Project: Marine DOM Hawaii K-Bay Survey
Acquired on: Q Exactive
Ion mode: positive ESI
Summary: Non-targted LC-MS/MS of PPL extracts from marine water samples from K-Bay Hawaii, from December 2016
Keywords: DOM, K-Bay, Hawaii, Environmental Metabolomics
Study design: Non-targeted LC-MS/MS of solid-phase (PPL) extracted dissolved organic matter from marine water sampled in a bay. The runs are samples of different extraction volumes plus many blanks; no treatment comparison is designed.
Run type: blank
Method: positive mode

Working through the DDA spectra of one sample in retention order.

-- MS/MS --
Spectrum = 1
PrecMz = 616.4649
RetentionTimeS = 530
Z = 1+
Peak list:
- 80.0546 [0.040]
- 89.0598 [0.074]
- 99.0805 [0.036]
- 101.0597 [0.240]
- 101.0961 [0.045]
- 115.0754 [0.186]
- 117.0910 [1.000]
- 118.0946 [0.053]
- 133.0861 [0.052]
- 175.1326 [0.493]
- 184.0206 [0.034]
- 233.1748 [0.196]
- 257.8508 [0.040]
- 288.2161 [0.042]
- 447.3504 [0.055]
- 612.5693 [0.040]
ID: [M+NH4]+ of C30H62O11: PPG (10), CC(O)COC(C)COC(C)COC(C)COC(C)COC(C)COC(C)COC(C)COC(C)COC(C)CO, or an isomer much like it. Class: Organooxygen compounds. Confidence 0.91.
Peak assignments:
- 89.0598 = C4H9O2+
- 101.0597 = C5H9O2+
- 101.0961 = C6H13O+
- 115.0754 = C6H11O2+
- 117.0910 = C6H13O2+
- 133.0861 = C6H13O3+
- 175.1326 = C9H19O3+
- 233.1748 = C12H25O4+
- 288.2161 = C15H30NO4+
Ranked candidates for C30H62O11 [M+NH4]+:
- 46% PPG (10), CC(O)COC(C)COC(C)COC(C)COC(C)COC(C)COC(C)COC(C)COC(C)COC(C)CO
- 10% CC(O)COC(C)COC(C)COC(C)COC(C)COCC(C)OCC(C)OCC(C)OCC(C)OCC(C)O
- 44% something else

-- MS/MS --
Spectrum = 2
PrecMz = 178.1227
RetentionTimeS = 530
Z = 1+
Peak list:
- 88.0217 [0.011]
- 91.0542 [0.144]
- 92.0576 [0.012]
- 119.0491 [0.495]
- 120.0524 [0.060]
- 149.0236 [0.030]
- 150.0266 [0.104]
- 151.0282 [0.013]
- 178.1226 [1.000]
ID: Ion formula C11H16NO+; adduct and structure open. Confidence 1.00.
Peak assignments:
- 91.0542 = C7H7+ (C4H9NO lost)
- 119.0491 = C8H7O+ (C3H9N lost)
- 178.1226 = C11H16NO+ (precursor)
Ranked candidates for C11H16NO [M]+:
- 51% trimethyl(phenacyl)azanium, C[N+](C)(C)CC(=O)c1ccccc1
- 49% something else

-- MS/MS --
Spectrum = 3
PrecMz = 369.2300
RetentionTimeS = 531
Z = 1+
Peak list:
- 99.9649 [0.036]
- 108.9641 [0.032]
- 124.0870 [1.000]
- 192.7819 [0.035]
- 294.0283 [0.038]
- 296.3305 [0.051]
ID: Unknown.

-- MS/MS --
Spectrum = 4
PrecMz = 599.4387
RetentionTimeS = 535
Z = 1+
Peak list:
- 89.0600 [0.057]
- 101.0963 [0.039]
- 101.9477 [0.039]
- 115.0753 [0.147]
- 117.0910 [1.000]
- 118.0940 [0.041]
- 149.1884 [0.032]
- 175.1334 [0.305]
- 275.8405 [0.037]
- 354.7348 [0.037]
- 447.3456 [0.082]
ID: [M+H]+ of C30H62O11: PPG (10), CC(O)COC(C)COC(C)COC(C)COC(C)COC(C)COC(C)COC(C)COC(C)COC(C)CO, or an isomer much like it. Class: Organooxygen compounds. Confidence 0.94.
Peak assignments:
- 89.0600 = C4H9O2+
- 115.0753 = C6H11O2+
- 117.0910 = C6H13O2+
- 175.1334 = C9H19O3+
Ranked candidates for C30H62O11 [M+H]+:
- 49% PPG (10), CC(O)COC(C)COC(C)COC(C)COC(C)COC(C)COC(C)COC(C)COC(C)COC(C)CO
- 9% CC(O)COC(C)COC(C)COC(C)COC(C)COCC(C)OCC(C)OCC(C)OCC(C)OCC(C)O
- 42% something else

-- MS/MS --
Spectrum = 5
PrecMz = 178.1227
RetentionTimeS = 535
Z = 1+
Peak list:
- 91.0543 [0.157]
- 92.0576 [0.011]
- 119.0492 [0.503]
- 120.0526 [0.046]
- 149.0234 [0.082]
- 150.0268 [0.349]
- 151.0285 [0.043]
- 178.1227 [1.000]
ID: Ion formula C11H16NO+; adduct and structure open. Confidence 1.00.
Peak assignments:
- 91.0543 = C7H7+ (C4H9NO lost)
- 119.0492 = C8H7O+ (C3H9N lost)
- 178.1227 = C11H16NO+ (precursor)
Ranked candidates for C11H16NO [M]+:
- 51% trimethyl(phenacyl)azanium, C[N+](C)(C)CC(=O)c1ccccc1
- 49% something else

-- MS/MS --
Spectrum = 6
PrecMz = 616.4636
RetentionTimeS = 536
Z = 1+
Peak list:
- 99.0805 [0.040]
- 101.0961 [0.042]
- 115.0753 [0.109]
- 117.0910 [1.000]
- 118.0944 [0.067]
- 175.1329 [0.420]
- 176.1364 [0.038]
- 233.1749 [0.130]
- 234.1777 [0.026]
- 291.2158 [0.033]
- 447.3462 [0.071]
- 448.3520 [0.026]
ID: [M+NH4]+ of C30H62O11: PPG (10), CC(O)COC(C)COC(C)COC(C)COC(C)COC(C)COC(C)COC(C)COC(C)COC(C)CO, or an isomer much like it. Class: Organooxygen compounds. Confidence 0.94.
Peak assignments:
- 99.0805 = C6H11O+
- 101.0961 = C6H13O+
- 115.0753 = C6H11O2+
- 117.0910 = C6H13O2+
- 175.1329 = C9H19O3+
- 233.1749 = C12H25O4+
Ranked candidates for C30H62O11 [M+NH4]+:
- 48% PPG (10), CC(O)COC(C)COC(C)COC(C)COC(C)COC(C)COC(C)COC(C)COC(C)COC(C)CO
- 10% CC(O)COC(C)COC(C)COC(C)COC(C)COCC(C)OCC(C)OCC(C)OCC(C)OCC(C)O
- 42% something else

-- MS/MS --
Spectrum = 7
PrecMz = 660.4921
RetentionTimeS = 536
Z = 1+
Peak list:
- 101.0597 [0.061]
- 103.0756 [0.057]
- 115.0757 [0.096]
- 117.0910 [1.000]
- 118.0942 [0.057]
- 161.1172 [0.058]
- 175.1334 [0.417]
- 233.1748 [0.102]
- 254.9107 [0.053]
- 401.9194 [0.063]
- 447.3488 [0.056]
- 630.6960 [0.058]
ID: C32H70NO12+; most likely C32H66O12 as [M+NH4]+. No structure assigned. Confidence 0.94.
Peak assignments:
- 101.0597 = C5H9O2+
- 103.0756 = C5H11O2+
- 115.0757 = C6H11O2+
- 117.0910 = C6H13O2+
- 161.1172 = C8H17O3+
- 175.1334 = C9H19O3+
- 233.1748 = C12H25O4+
Ranked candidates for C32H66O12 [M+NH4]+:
- 8% CC(O)COC(C)COC(C)COC(C)COC(C)COC(C)COC(C)COC(C)COC(C)COC(C)COCCO (in silico)
- 6% CC(CO)OCC(C)OCC(C)OCC(C)OCC(C)OCC(C)OCC(C)OCC(C)OCC(C)OCC(C)OCCO (in silico)
- 4% CCOCC(O)COC(C)COC(C)COC(C)COC(C)COC(C)COC(C)COC(C)COC(C)COC(C)CO
- 82% something else

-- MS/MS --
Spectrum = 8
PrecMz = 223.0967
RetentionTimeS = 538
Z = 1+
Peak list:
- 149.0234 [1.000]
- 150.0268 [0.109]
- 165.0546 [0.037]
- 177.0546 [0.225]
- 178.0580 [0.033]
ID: C12H14O4, seen as [M+H]+; assigned to Diethyl phthalate, CCOC(=O)c1ccccc1C(=O)OCC. Confidence 0.92.
Peak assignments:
- 149.0234 = C8H5O3+ (C4H10O lost)
- 177.0546 = C10H9O3+ (C2H6O lost)
Ranked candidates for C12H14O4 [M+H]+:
- 92% Diethyl phthalate, CCOC(=O)c1ccccc1C(=O)OCC
- 8% something else

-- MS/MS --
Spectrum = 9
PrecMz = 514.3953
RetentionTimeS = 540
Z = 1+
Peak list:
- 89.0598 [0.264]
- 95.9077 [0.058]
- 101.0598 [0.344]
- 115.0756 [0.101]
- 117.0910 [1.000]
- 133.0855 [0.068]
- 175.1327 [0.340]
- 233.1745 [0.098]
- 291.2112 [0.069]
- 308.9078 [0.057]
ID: C25H56NO9+; most likely C25H52O9 as [M+NH4]+. No structure assigned. Class: Organooxygen compounds. Confidence 0.93.
Peak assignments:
- 89.0598 = C4H9O2+
- 101.0598 = C5H9O2+
- 115.0756 = C6H11O2+
- 117.0910 = C6H13O2+
- 133.0855 = C6H13O3+
- 175.1327 = C9H19O3+
- 233.1745 = C12H25O4+
Ranked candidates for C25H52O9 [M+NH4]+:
- 16% COC(C)COC(C)COC(C)COC(C)COC(C)COC(C)COC(C)COC(C)CO
- 14% COCC(C)OCC(C)OCC(C)OCC(C)OCC(C)OCC(C)OCC(C)OCC(C)O
- 70% something else

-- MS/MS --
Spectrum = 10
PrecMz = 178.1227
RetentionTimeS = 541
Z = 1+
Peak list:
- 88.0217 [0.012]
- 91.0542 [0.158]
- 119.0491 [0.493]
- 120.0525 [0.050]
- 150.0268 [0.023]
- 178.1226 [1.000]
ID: Ion formula C11H16NO+; adduct and structure open. Confidence 1.00.
Peak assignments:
- 91.0542 = C7H7+ (C4H9NO lost)
- 119.0491 = C8H7O+ (C3H9N lost)
- 178.1226 = C11H16NO+ (precursor)

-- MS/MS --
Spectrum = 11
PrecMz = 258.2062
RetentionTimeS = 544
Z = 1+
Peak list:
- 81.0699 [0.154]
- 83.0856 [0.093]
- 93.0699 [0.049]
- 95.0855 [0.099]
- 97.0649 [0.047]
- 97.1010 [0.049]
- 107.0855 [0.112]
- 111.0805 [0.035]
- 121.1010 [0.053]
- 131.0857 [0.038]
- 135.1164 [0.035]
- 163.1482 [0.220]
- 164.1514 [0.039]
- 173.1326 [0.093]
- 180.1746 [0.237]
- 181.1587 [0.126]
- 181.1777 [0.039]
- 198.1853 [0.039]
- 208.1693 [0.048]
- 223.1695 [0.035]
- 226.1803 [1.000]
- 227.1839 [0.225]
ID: C14H28NO3+; most likely C14H27NO3 as [M+H]+. No structure assigned. Class: Fatty Acyls. Confidence 0.98.
Peak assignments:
- 81.0699 = C6H9+
- 83.0856 = C6H11+
- 93.0699 = C7H9+
- 95.0855 = C7H11+
- 97.0649 = C6H9O+
- 97.1010 = C7H13+
- 107.0855 = C8H11+
- 121.1010 = C9H13+
- 163.1482 = C12H19+ (C2H9NO3 lost)
- 173.1326 = C13H17+ (CH11NO3 lost)
- 180.1746 = C12H22N+ (C2H6O3 lost)
- 181.1587 = C12H21O+ (C2H7NO2 lost)
- 208.1693 = C13H22NO+ (CH6O2 lost)
- 226.1803 = C13H24NO2+ (CH4O lost)
Ranked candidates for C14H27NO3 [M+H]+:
- 9% COC(=O)CCCCCCCCCCCC(N)=O (in silico)
- 3% 14-amino-14-oxotetradecanoic acid, NC(=O)CCCCCCCCCCCCC(=O)O (in silico)
- 88% something else

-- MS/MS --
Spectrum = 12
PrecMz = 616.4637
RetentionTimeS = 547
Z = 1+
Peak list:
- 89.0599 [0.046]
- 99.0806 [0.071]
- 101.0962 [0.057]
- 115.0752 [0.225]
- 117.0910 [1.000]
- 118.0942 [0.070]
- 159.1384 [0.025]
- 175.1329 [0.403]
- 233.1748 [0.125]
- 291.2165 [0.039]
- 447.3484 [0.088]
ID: [M+NH4]+ of C30H62O11: PPG (10), CC(O)COC(C)COC(C)COC(C)COC(C)COC(C)COC(C)COC(C)COC(C)COC(C)CO, or an isomer much like it. Class: Organooxygen compounds. Confidence 0.94.
Peak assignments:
- 89.0599 = C4H9O2+
- 99.0806 = C6H11O+
- 101.0962 = C6H13O+
- 115.0752 = C6H11O2+
- 117.0910 = C6H13O2+
- 175.1329 = C9H19O3+
- 233.1748 = C12H25O4+
Ranked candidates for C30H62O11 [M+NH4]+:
- 47% PPG (10), CC(O)COC(C)COC(C)COC(C)COC(C)COC(C)COC(C)COC(C)COC(C)COC(C)CO
- 10% CC(O)COC(C)COC(C)COC(C)COC(C)COCC(C)OCC(C)OCC(C)OCC(C)OCC(C)O
- 43% something else

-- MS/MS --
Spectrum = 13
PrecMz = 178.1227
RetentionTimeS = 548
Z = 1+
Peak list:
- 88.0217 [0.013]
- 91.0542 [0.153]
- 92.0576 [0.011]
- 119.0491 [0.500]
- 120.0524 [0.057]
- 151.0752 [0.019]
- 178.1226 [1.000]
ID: Ion formula C11H16NO+; adduct and structure open. Confidence 1.00.
Peak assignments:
- 91.0542 = C7H7+ (C4H9NO lost)
- 119.0491 = C8H7O+ (C3H9N lost)
- 178.1226 = C11H16NO+ (precursor)
Ranked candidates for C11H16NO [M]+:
- 34% (3-formylphenyl)methyl-trimethylazanium, C[N+](C)(C)Cc1cccc(C=O)c1
- 27% (2-formylphenyl)methyl-trimethylazanium, C[N+](C)(C)Cc1ccccc1C=O
- 16% trimethyl(phenacyl)azanium, C[N+](C)(C)CC(=O)c1ccccc1
- 4% (4-formylphenyl)methyl-trimethylazanium, C[N+](C)(C)Cc1ccc(C=O)cc1
- 19% something else

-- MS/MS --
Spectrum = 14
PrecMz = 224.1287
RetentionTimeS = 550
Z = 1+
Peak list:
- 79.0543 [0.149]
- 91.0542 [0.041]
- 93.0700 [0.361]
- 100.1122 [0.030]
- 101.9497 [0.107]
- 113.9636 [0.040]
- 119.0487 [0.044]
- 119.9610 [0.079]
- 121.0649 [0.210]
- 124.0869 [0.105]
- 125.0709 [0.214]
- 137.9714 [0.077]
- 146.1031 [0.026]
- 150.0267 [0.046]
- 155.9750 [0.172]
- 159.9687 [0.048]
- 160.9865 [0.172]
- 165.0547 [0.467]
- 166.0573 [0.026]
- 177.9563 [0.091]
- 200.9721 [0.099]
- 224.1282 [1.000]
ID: Ion formula C12H18NO3+; adduct and structure open. Confidence 0.99.
Peak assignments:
- 79.0543 = C6H7+
- 91.0542 = C7H7+
- 93.0700 = C7H9+
- 100.1122 = C6H14N+
- 119.0487 = C8H7O+
- 121.0649 = C8H9O+
- 165.0547 = C9H9O3+ (C3H9N lost)
- 224.1282 = C12H18NO3+ (precursor)

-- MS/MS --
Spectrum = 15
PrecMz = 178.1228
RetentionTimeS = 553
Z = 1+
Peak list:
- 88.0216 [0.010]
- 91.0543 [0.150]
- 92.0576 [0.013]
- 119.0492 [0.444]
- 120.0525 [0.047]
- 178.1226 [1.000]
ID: Ion formula C11H16NO+; adduct and structure open. Confidence 1.00.
Peak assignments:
- 91.0543 = C7H7+ (C4H9NO lost)
- 119.0492 = C8H7O+ (C3H9N lost)
- 178.1226 = C11H16NO+ (precursor)

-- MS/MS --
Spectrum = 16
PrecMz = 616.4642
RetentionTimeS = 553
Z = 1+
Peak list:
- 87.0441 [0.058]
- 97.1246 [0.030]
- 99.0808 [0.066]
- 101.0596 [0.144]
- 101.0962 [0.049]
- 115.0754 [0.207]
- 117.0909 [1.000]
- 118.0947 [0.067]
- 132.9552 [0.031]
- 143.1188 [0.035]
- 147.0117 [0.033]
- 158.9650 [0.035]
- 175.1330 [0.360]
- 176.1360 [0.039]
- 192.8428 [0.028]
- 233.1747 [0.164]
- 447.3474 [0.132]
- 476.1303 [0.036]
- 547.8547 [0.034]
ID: [M+NH4]+ of C30H62O11: PPG (10), CC(O)COC(C)COC(C)COC(C)COC(C)COC(C)COC(C)COC(C)COC(C)COC(C)CO, or an isomer much like it. Class: Organooxygen compounds. Confidence 0.91.
Peak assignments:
- 87.0441 = C4H7O2+
- 99.0808 = C6H11O+
- 101.0596 = C5H9O2+
- 101.0962 = C6H13O+
- 115.0754 = C6H11O2+
- 117.0909 = C6H13O2+
- 175.1330 = C9H19O3+
- 233.1747 = C12H25O4+
Ranked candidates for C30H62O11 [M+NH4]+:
- 46% PPG (10), CC(O)COC(C)COC(C)COC(C)COC(C)COC(C)COC(C)COC(C)COC(C)COC(C)CO
- 10% CC(O)COC(C)COC(C)COC(C)COC(C)COCC(C)OCC(C)OCC(C)OCC(C)OCC(C)O
- 44% something else

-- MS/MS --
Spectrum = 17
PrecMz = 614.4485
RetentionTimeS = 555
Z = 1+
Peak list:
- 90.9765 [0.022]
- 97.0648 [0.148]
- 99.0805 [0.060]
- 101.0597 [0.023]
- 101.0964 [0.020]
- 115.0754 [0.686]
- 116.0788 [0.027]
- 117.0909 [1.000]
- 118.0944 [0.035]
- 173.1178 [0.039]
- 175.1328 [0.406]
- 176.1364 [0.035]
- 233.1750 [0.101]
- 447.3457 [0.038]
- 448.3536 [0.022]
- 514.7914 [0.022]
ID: C30H64NO11+; most likely C30H60O11 as [M+NH4]+. No structure assigned. Class: Organooxygen compounds. Confidence 0.94.
Peak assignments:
- 97.0648 = C6H9O+
- 99.0805 = C6H11O+
- 115.0754 = C6H11O2+
- 117.0909 = C6H13O2+
- 175.1328 = C9H19O3+
- 233.1750 = C12H25O4+
Ranked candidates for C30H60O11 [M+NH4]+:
- 14% CC(O)COC(C)COC(C)COC(C)COC(C)COC(C)COC(C)COC(C)COC(C)COCC1CO1 (in silico)
- 3% CC(CO)OCC(C)OCC(C)OCC(C)OCC(C)OCC(C)OCC(C)OCC(C)OCC(C)OCC1CO1 (in silico)
- 83% something else

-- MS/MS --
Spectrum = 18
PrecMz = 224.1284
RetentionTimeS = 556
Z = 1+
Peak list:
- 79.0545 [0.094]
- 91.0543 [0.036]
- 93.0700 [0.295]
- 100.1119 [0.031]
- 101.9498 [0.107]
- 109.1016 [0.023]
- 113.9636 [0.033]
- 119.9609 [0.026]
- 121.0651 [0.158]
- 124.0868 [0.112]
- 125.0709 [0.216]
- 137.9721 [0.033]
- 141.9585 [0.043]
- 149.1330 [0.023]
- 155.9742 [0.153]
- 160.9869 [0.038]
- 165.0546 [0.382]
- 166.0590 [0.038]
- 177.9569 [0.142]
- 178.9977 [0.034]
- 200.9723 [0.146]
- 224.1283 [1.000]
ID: Ion formula C12H18NO3+; adduct and structure open. Confidence 0.99.
Peak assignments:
- 79.0545 = C6H7+
- 91.0543 = C7H7+
- 93.0700 = C7H9+
- 100.1119 = C6H14N+
- 109.1016 = C8H13+
- 121.0651 = C8H9O+
- 149.1330 = C11H17+ (CHNO3 lost)
- 165.0546 = C9H9O3+ (C3H9N lost)
- 224.1283 = C12H18NO3+ (precursor)

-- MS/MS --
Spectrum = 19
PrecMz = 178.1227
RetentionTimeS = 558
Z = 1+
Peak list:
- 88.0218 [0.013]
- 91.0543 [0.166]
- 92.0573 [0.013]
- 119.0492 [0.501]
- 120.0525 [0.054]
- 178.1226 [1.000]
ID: Ion formula C11H16NO+; adduct and structure open. Confidence 1.00.
Peak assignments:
- 91.0543 = C7H7+ (C4H9NO lost)
- 119.0492 = C8H7O+ (C3H9N lost)
- 178.1226 = C11H16NO+ (precursor)

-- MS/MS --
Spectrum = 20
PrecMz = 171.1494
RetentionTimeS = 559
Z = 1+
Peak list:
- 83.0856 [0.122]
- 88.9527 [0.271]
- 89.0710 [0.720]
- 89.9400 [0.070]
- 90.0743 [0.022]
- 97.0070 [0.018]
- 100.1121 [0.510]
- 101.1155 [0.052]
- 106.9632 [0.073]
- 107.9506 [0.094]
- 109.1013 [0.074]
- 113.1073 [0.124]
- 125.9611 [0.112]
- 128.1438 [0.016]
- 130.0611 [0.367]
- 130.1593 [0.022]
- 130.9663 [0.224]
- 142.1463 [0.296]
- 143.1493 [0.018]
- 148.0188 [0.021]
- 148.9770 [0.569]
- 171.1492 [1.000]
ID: C9H19N2O+; most likely C9H18N2O as [M+H]+. No structure assigned. Confidence 0.94.
Peak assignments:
- 83.0856 = C6H11+ (C3H8N2O lost)
- 89.0710 = C3H9N2O+ (C6H10 lost)
- 100.1121 = C6H14N+ (C3H5NO lost)
- 109.1013 = C8H13+ (CH6N2O lost)
- 113.1073 = C6H13N2+ (C3H6O lost)
- 171.1492 = C9H19N2O+ (precursor)
Ranked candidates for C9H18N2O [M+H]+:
- 20% 2-amino-N-cyclohexylpropanamide, CC(N)C(=O)NC1CCCCC1
- 8% 1-Cyclohexyl-3-ethylurea, CCNC(=O)NC1CCCCC1
- 72% something else

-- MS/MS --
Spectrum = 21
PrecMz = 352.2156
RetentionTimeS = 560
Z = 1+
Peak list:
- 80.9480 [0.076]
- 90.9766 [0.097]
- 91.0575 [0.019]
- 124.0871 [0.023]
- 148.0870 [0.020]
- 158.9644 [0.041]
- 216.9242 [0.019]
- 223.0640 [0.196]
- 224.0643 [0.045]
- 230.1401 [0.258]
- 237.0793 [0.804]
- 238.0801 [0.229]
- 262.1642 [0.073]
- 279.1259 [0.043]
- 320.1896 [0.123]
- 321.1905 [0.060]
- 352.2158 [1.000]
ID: Unassigned.

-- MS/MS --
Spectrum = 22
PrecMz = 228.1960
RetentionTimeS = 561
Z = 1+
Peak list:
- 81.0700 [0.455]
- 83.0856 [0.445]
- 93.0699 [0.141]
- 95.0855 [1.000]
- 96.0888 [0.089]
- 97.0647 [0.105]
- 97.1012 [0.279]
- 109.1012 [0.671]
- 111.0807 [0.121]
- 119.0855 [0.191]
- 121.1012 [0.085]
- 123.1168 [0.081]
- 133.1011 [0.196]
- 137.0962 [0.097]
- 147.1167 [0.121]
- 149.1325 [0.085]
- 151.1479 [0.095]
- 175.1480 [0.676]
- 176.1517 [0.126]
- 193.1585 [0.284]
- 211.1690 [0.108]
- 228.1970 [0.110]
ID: Ion formula C13H26NO2+; adduct and structure open. Class: Fatty Acyls. Confidence 1.00.
Peak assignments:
- 81.0700 = C6H9+
- 83.0856 = C6H11+
- 93.0699 = C7H9+
- 95.0855 = C7H11+
- 97.0647 = C6H9O+
- 97.1012 = C7H13+
- 109.1012 = C8H13+
- 111.0807 = C7H11O+
- 119.0855 = C9H11+
- 121.1012 = C9H13+
- 123.1168 = C9H15+
- 133.1011 = C10H13+ (C3H13NO2 lost)
- 147.1167 = C11H15+ (C2H11NO2 lost)
- 149.1325 = C11H17+ (C2H9NO2 lost)
- 151.1479 = C11H19+ (C2H7NO2 lost)
- 175.1480 = C13H19+ (2 H2O + NH3 lost)
- 193.1585 = C13H21O+ (H2O + NH3 lost)
- 211.1690 = C13H23O2+ (NH3 lost)
- 228.1970 = C13H26NO2+ (precursor)

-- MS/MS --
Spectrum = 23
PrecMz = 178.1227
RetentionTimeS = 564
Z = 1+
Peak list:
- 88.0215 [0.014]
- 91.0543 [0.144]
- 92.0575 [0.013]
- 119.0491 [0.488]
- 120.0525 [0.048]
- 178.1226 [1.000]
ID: Ion formula C11H16NO+; adduct and structure open. Confidence 1.00.
Peak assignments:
- 91.0543 = C7H7+ (C4H9NO lost)
- 119.0491 = C8H7O+ (C3H9N lost)
- 178.1226 = C11H16NO+ (precursor)
Ranked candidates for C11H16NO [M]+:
- 15% trimethyl(phenacyl)azanium, C[N+](C)(C)CC(=O)c1ccccc1
- 5% (2-formylphenyl)methyl-trimethylazanium, C[N+](C)(C)Cc1ccccc1C=O
- 80% something else

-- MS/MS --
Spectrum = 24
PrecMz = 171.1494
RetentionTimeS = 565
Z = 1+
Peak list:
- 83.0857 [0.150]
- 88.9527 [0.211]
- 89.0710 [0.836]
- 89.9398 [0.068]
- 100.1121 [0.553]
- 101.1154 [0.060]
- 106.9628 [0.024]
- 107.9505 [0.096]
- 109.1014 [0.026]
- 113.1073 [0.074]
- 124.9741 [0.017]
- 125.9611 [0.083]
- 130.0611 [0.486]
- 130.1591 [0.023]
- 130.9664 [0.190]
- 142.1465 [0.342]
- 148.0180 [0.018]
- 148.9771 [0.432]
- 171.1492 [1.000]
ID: C9H19N2O+; most likely C9H18N2O as [M+H]+. No structure assigned. Confidence 0.93.
Peak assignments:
- 83.0857 = C6H11+ (C3H8N2O lost)
- 89.0710 = C3H9N2O+ (C6H10 lost)
- 100.1121 = C6H14N+ (C3H5NO lost)
- 113.1073 = C6H13N2+ (C3H6O lost)
- 171.1492 = C9H19N2O+ (precursor)
Ranked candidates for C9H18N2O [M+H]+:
- 20% 2-amino-N-cyclohexylpropanamide, CC(N)C(=O)NC1CCCCC1
- 8% 1-Cyclohexyl-3-ethylurea, CCNC(=O)NC1CCCCC1
- 72% something else

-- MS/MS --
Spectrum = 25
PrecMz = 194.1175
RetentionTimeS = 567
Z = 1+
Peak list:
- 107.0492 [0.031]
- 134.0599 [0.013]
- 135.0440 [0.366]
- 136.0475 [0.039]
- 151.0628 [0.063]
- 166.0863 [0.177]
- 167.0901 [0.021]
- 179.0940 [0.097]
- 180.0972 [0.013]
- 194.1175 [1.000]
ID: Ion formula C11H16NO2+; adduct and structure open. Confidence 1.00.
Peak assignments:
- 107.0492 = C7H7O+ (C4H9NO lost)
- 135.0440 = C8H7O2+ (C3H9N lost)
- 151.0628 = C8H9NO2+•
- 166.0863 = C9H12NO2+ (C2H4 lost)
- 179.0940 = C10H13NO2+•
- 194.1175 = C11H16NO2+ (precursor)
Ranked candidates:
- 24% Ethyl 4-(dimethylamino)benzoate, CCOC(=O)c1ccc(N(C)C)cc1 as [M+H]+
- 7% 2-ethoxy-4-[1-hydroxy-2-(methylamino)ethyl]phenol, CCOc1cc(C(O)CNC)ccc1O as [M+H-H2O]+
- 69% something else
